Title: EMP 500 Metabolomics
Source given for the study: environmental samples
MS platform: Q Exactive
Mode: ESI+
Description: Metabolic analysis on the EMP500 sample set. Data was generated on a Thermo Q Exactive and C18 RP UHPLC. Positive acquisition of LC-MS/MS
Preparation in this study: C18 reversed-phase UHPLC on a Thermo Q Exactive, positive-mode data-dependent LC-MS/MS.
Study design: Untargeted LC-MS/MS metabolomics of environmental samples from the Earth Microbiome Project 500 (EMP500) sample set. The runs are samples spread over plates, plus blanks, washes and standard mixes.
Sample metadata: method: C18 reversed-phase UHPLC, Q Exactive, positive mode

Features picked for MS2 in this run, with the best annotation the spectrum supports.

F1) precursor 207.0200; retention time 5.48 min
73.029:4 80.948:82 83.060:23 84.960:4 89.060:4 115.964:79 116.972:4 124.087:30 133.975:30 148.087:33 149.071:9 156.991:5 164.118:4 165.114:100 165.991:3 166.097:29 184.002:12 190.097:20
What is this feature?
Unknown.

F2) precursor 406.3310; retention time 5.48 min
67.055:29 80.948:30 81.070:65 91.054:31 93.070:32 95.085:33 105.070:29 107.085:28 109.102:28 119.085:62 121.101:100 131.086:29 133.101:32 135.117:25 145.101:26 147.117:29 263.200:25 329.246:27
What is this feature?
The ion is C25H44NO3+.
Peak assignments: m/z 67.055 C5H7+ | m/z 81.070 C6H9+ | m/z 91.054 C7H7+ | m/z 93.070 C7H9+ | m/z 95.085 C7H11+ | m/z 105.070 C8H9+ | m/z 107.085 C8H11+ | m/z 109.102 C8H13+ | m/z 119.085 C9H11+ | m/z 131.086 C10H11+ | m/z 133.101 C10H13+ | m/z 135.117 C10H15+ | m/z 145.101 C11H13+ | m/z 147.117 C11H15+ | m/z 263.200 C17H27O2+ | m/z 329.246 C22H33O2+ (C3H11NO lost)
Chance of each structure for C25H40O3 [M+NH4]+: COC(=O)CCC(C)C1CCC2=C3CCC4CC(O)CCC4(C)C3CCC21C: 0.06 | C=C1CC2CC(O)CCC2(C)C2CCC3(C)C(C(C)CCC(=O)O)CCC3C12: 0.05 | something else: 0.89

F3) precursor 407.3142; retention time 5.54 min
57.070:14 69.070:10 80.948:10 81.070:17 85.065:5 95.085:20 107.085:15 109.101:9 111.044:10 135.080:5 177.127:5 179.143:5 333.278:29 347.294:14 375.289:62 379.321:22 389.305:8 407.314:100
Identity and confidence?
Best ion formula, uncertain: C25H43O4+.
Peak assignments: m/z 57.070 C4H9+ | m/z 69.070 C5H9+ | m/z 81.070 C6H9+ | m/z 85.065 C5H9O+ | m/z 95.085 C7H11+ | m/z 107.085 C8H11+ | m/z 109.101 C8H13+ | m/z 111.044 C6H7O2+ | m/z 135.080 C9H11O+ | m/z 177.127 C12H17O+ | m/z 179.143 C12H19O+ | m/z 333.278 C22H37O2+ (C3H6O2 lost) | m/z 347.294 C23H39O2+ (C2H4O2 lost) | m/z 375.289 C24H39O3+ (CH4O lost) | m/z 379.321 C24H43O3+ (CO lost) | m/z 389.305 C25H41O3+ (H2O lost) | m/z 407.314 precursor
